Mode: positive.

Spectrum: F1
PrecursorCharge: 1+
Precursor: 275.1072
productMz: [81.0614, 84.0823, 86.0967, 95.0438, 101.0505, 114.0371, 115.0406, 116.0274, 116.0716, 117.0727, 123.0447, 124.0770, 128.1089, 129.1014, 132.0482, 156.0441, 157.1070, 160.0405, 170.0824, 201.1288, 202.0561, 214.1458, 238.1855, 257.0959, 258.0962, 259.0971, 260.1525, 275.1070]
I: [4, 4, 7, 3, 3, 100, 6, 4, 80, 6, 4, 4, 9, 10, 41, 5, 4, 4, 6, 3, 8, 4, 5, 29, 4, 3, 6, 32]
assignment: [null, null, "C5H12N+", null, null, "C5H8NS+", null, null, "C5H10NO2+", null, null, null, null, null, "C5H10NOS+", "C10H6NO+", null, "C9H6NO2+", "C8H12NO3+", null, null, null, null, "C11H17N2O3S+", null, null, null, "C11H19N2O4S+ precursor"]
-> Ion C11H19N2O4S+, likely [M+H]+ of C11H18N2O4S; structure open. Likely class: Carboxylic acids and derivatives. (p = 0.93). Eluted at 2.5 min.

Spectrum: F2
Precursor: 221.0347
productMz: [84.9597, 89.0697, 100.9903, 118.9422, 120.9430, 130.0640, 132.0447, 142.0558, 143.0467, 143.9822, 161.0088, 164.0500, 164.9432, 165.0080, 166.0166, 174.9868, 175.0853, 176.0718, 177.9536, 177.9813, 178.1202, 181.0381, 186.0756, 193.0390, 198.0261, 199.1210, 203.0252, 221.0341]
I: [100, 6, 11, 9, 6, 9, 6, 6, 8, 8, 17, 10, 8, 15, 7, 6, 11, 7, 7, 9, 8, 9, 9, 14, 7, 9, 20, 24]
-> Not annotated. Eluted at 1.6 min.

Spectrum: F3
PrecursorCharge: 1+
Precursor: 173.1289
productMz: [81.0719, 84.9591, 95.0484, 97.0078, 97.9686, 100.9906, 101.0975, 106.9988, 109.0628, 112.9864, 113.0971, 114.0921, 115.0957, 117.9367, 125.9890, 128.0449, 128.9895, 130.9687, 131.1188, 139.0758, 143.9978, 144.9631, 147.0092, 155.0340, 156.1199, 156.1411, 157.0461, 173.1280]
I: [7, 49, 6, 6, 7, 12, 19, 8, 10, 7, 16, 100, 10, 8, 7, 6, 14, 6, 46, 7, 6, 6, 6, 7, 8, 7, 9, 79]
assignment: [null, null, "C6H7O+", null, null, null, null, null, null, null, "C7H13O+", "C6H12NO+", null, null, null, null, null, null, "C6H15N2O+", null, null, null, null, null, null, null, null, "C8H17N2O2+ precursor"]
-> Ion C8H17N2O2+, likely [M+H]+ of C8H16N2O2; structure open. (p = 0.90). Eluted at 1.3 min.

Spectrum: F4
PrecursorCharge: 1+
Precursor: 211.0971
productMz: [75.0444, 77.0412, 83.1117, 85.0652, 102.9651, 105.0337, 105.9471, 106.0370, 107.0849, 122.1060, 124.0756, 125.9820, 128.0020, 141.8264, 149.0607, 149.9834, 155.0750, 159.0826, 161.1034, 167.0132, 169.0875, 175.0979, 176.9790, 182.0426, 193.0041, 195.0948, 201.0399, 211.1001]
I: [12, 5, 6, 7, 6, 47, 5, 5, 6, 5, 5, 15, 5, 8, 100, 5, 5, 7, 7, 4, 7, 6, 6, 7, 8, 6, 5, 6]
assignment: ["C3H7O2+", null, null, "C5H9O+", null, "C7H5O+", null, null, "C8H11+", null, null, null, null, null, "C9H9O2+", null, null, null, null, null, null, null, null, null, null, null, null, null]
-> Ion C11H15O4+, likely [M+H]+ of C11H14O4; structure open. Likely class: Benzene and substituted derivatives. (p = 0.93). Eluted at 2.3 min.
Ranked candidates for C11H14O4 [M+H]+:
2-(2-Hydroxyethoxy)ethyl benzoate, O=C(OCCOCCO)c1ccccc1 (0.38)
2-(methoxymethoxy)ethyl benzoate, COCOCCOC(=O)c1ccccc1 (0.17)
something else (0.45)

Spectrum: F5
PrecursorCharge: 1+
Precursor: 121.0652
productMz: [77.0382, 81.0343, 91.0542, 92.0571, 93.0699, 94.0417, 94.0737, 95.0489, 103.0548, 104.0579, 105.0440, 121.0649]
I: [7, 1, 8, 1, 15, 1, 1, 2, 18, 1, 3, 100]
assignment: ["C6H5+", null, "C7H7+", null, "C7H9+", null, null, "C6H7O+", "C8H7+", null, null, "C8H9O+ precursor"]
-> Composition C8H9O+; not identified further. (p = 1.00). Eluted at 0.5 min.

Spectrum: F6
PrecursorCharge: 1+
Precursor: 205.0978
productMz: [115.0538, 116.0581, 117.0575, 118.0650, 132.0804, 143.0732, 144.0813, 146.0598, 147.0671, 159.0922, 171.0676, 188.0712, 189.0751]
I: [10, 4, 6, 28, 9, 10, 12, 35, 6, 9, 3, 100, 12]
assignment: ["C9H7+", null, null, "C8H8N+", "C9H10N+", null, "C10H10N+", "C9H8NO+", null, "C10H11N2+", null, "C11H10NO2+", null]
-> Level 3: C11H12N2O2 | [M+H]+ | Tryptophan or isomer | C(c1c[nH]c2ccccc12)C(N)C(=O)O. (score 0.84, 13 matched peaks). Eluted at 2.4 min.

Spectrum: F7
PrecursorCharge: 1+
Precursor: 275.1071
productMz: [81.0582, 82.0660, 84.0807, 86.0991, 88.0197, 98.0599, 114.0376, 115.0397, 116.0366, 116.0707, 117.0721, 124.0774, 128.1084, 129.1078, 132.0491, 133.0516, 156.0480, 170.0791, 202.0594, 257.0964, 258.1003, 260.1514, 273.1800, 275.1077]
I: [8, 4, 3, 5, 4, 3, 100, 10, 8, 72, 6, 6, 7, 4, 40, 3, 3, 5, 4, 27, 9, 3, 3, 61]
assignment: [null, "C5H8N+", null, null, null, null, "C5H8NS+", null, null, "C5H10NO2+", null, null, null, null, null, null, null, null, null, "C11H17N2O3S+", null, null, null, "C11H19N2O4S+ precursor"]
-> Ion C11H19N2O4S+, likely [M+H]+ of C11H18N2O4S; structure open. (p = 0.95). Eluted at 2.6 min.

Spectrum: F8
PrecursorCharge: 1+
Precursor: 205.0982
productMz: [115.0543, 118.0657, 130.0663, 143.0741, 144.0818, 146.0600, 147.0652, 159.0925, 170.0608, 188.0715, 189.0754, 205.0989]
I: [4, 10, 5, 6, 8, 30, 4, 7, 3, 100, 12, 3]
assignment: ["C9H7+", "C8H8N+", "C9H8N+", null, "C10H10N+", "C9H8NO+", null, "C10H11N2+", "C11H8NO+", "C11H10NO2+", null, "C11H13N2O2+ precursor"]
-> Neutral formula C11H12N2O2 ([M+H]+); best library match Tryptophan, SMILES NC(Cc1c[nH]c2ccccc12)C(=O)O. The isomer O=C(O)CNCc1c[nH]c2ccccc12 fits about as well. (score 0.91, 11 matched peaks). Eluted at 2.5 min.

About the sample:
Species: Homo sapiens
MS platform: maXis
Clinical group: rotavirus vaccine responder
Cesarean delivery: Yes
Extract: 90% ethanol
Treatment: antibiotic use: <6 months
Material: stool
Dataset: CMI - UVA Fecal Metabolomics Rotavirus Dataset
